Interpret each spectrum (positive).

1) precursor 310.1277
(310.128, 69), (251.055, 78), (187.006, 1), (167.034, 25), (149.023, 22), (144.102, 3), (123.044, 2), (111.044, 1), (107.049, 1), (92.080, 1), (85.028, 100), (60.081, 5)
Composition C15H20NO6+; not identified further. Estimated probability 0.94. tR 553 s.
Assigned peaks: 60.081 = C3H10N+ | 85.028 = C4H5O2+ | 149.023 = C8H5O3+ | 167.034 = C8H7O4+ | 251.055 = C12H11O6+ (loss of C3H9N) | 310.128 = precursor

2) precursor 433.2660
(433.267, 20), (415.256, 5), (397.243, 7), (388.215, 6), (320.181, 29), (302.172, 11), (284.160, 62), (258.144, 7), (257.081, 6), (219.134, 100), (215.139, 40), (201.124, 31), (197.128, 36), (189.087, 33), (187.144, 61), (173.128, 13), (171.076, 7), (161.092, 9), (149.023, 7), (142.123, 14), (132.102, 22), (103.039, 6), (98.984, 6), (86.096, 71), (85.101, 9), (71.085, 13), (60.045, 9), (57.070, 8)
C19H37N4O7+; most likely C19H36N4O7 as [M+H]+. No structure assigned. Estimated probability 0.97. tR 554 s.
Assigned peaks: 57.070 = C4H9+ | 60.045 = C2H6NO+ | 71.085 = C5H11+ | 85.101 = C6H13+ | 86.096 = C5H12N+ | 103.039 = C4H7O3+ | 132.102 = C6H14NO2+ | 142.123 = C8H16NO+ | 149.023 = C8H5O3+ | 161.092 = C6H13N2O3+ | 171.076 = C7H11N2O3+ | 173.128 = C8H17N2O2+ | 187.144 = C9H19N2O2+ | 189.087 = C7H13N2O4+ | 197.128 = C10H17N2O2+ | 201.124 = C9H17N2O3+ | 215.139 = C10H19N2O3+ | 219.134 = C9H19N2O4+ | 258.144 = C11H20N3O4+ | 284.160 = C13H22N3O4+ | 302.172 = C13H24N3O5+ | 320.181 = C13H26N3O6+ | 397.243 = C19H33N4O5+ (loss of 2 H2O) | 415.256 = C19H35N4O6+ (loss of H2O) | 433.267 = precursor

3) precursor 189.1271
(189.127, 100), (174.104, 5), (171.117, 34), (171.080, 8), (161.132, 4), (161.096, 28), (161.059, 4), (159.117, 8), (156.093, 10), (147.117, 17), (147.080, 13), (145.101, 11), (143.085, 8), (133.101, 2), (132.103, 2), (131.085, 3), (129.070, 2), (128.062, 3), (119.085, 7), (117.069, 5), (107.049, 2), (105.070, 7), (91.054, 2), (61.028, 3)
Composition C13H17O+; not identified further. Estimated probability 1.00. tR 554 s.
Assigned peaks: 91.054 = C7H7+ (loss of C6H10O) | 105.070 = C8H9+ (loss of C5H8O) | 107.049 = C7H7O+ (loss of C6H10) | 117.069 = C9H9+ (loss of C4H8O) | 119.085 = C9H11+ (loss of C4H6O) | 129.070 = C10H9+ (loss of C3H8O) | 131.085 = C10H11+ (loss of C3H6O) | 133.101 = C10H13+ (loss of C3H4O) | 143.085 = C11H11+ (loss of C2H6O) | 145.101 = C11H13+ (loss of C2H4O) | 147.080 = C10H11O+ (loss of C3H6) | 147.117 = C11H15+ (loss of C2H2O) | 156.093 = C12H12+• | 159.117 = C12H15+ (loss of CH2O) | 161.096 = C11H13O+ (loss of C2H4) | 161.132 = C12H17+ (loss of CO) | 171.117 = C13H15+ (loss of H2O) | 174.104 = C12H14O+• | 189.127 = precursor

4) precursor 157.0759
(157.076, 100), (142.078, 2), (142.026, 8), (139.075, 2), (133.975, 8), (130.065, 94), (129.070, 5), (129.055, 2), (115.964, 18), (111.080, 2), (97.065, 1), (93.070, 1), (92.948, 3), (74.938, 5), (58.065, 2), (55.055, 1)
Composition C10H9N2+; not identified further. Possibly formed in the source. Estimated probability 1.00. tR 554 s.
Assigned peaks: 130.065 = C9H8N+ (loss of HCN) | 157.076 = precursor

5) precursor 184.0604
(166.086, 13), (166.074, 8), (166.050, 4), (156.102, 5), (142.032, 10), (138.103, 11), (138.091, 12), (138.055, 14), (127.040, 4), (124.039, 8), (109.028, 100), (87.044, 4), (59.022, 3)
C8H10NO4+; most likely C8H9NO4 as [M+H]+. No structure assigned. Class: Carboxylic acids and derivatives. Estimated probability 0.94. tR 554 s.
Assigned peaks: 87.044 = C4H7O2+ (loss of C4H3NO2) | 109.028 = C6H5O2+ (loss of C2H5NO2) | 124.039 = C6H6NO2+ (loss of C2H4O2) | 138.055 = C7H8NO2+ (loss of CH2O2) | 166.050 = C8H8NO3+ (loss of H2O)
Ranked candidates for C8H9NO4 [M+H]+: 0.24 2-[(5-methylfuran-2-carbonyl)amino]acetic acid, Cc1ccc(C(=O)NCC(=O)O)o1 | 0.76 something else

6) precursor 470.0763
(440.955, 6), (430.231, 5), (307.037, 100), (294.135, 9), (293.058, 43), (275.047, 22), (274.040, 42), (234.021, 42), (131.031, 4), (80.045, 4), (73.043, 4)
Unknown. tR 555 s.

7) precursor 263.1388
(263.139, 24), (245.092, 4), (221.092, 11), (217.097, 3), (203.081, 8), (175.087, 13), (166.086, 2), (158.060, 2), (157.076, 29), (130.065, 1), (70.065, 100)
Composition C14H19N2O3+; not identified further. Estimated probability 0.99. tR 555 s.
Assigned peaks: 70.065 = C4H8N+ | 157.076 = C10H9N2+ | 175.087 = C10H11N2O+ (loss of C4H8O2) | 203.081 = C11H11N2O2+ (loss of C3H8O) | 221.092 = C11H13N2O3+ (loss of C3H6) | 263.139 = precursor

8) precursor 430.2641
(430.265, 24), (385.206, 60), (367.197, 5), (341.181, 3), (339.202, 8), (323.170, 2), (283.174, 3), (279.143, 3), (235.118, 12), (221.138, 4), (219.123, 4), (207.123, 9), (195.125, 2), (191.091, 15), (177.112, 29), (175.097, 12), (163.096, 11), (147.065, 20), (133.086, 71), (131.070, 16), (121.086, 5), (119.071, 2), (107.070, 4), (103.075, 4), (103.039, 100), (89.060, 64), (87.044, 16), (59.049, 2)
C18H40NO10+; most likely C18H36O10 as [M+NH4]+. No structure assigned. Estimated probability 0.94. tR 555 s.
Assigned peaks: 87.044 = C4H7O2+ | 89.060 = C4H9O2+ | 103.039 = C4H7O3+ | 121.086 = C5H13O3+ | 131.070 = C6H11O3+ | 133.086 = C6H13O3+ | 147.065 = C6H11O4+ | 163.096 = C7H15O4+ | 175.097 = C8H15O4+ | 177.112 = C8H17O4+ | 191.091 = C8H15O5+ | 207.123 = C9H19O5+ | 219.123 = C10H19O5+ | 235.118 = C10H19O6+ | 339.202 = C15H31O8+ (loss of C3H9NO2) | 367.197 = C16H31O9+ (loss of C2H9NO) | 385.206 = C16H33O10+ (loss of C2H7N) | 430.265 = precursor
Ranked candidates for C18H36O10 [M+NH4]+: 0.35 CCOC(=O)COCCOCCOCCOCCOCCOCCOCCO | 0.13 COC(=O)CCOCCOCCOCCOCCOCCOCCOCCO | 0.52 something else

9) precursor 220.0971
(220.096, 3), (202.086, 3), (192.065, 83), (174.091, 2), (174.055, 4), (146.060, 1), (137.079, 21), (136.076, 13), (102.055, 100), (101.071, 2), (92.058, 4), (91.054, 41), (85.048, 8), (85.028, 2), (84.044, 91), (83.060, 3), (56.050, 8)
Composition C12H14NO3+; not identified further. Estimated probability 0.96. tR 557 s.
Assigned peaks: 56.050 = C3H6N+ | 84.044 = C4H6NO+ | 91.054 = C7H7+ | 102.055 = C4H8NO2+ | 136.076 = C8H10NO+ (loss of C4H4O2) | 192.065 = C10H10NO3+ (loss of C2H4) | 220.096 = precursor

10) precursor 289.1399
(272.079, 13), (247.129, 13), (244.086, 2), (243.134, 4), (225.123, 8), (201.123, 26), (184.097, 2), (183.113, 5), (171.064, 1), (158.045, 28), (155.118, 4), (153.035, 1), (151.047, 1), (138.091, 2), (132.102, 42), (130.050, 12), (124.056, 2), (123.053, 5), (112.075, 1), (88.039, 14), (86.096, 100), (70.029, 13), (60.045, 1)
C12H21N2O6+; most likely C12H20N2O6 as [M+H]+. No structure assigned. Estimated probability 0.99. tR 558 s.
Assigned peaks: 70.029 = C3H4NO+ | 86.096 = C5H12N+ | 88.039 = C3H6NO2+ | 130.050 = C5H8NO3+ | 132.102 = C6H14NO2+ | 158.045 = C6H8NO4+ | 183.113 = C9H15N2O2+ | 201.123 = C9H17N2O3+ (loss of C3H4O3) | 225.123 = C11H17N2O3+ (loss of CH2O2 + H2O) | 243.134 = C11H19N2O4+ (loss of CH2O2) | 247.129 = C10H19N2O5+ (loss of C2H2O)

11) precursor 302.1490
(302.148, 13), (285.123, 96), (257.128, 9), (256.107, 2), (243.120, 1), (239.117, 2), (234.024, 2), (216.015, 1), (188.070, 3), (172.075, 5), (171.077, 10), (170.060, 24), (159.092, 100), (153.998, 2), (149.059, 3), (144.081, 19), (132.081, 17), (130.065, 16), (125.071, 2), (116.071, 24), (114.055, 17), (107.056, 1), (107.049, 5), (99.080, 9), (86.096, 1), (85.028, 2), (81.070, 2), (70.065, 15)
[M+H]+ of C16H19N3O3. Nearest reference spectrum trp-pro, NC(Cc1c[nH]c2ccccc12)C(=O)N1CCCC1C(=O)O; the fit is partial, so an isomer is as likely. tR 561 s.
Assigned peaks: 132.081 = C9H10N+ | 144.081 = C10H10N+ | 159.092 = C10H11N2+ | 170.060 = C11H8NO+ | 257.128 = C15H17N2O2+ (loss of CH3NO) | 285.123 = C16H17N2O3+ (loss of NH3) | 302.148 = precursor

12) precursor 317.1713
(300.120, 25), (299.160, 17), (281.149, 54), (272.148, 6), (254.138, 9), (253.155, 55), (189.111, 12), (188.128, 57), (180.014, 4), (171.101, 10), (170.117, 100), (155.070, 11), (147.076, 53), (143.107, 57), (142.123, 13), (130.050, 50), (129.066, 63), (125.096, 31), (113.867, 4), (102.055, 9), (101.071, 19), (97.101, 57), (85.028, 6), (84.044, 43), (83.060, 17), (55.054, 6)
C14H25N2O6+; most likely C14H24N2O6 as [M+H]+. No structure assigned. Class: Carboxylic acids and derivatives. Estimated probability 0.96. tR 561 s.
Assigned peaks: 55.054 = C4H7+ | 83.060 = C4H7N2+ | 84.044 = C4H6NO+ | 85.028 = C4H5O2+ | 97.101 = C7H13+ | 101.071 = C4H9N2O+ | 102.055 = C4H8NO2+ | 125.096 = C8H13O+ | 129.066 = C5H9N2O2+ | 130.050 = C5H8NO3+ | 142.123 = C8H16NO+ | 143.107 = C8H15O2+ | 147.076 = C5H11N2O3+ | 155.070 = C8H11O3+ | 170.117 = C9H16NO2+ | 171.101 = C9H15O3+ | 188.128 = C9H18NO3+ | 189.111 = C9H17O4+ | 253.155 = C13H21N2O3+ (loss of CH2O2 + H2O) | 254.138 = C13H20NO4+ (loss of CH5NO2) | 272.148 = C13H22NO5+ (loss of CH3NO) | 281.149 = C14H21N2O4+ (loss of 2 H2O) | 299.160 = C14H23N2O5+ (loss of H2O)

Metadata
Organism or sample type: Homo sapiens
Treatment: nonsmokers
Material: urine
Method: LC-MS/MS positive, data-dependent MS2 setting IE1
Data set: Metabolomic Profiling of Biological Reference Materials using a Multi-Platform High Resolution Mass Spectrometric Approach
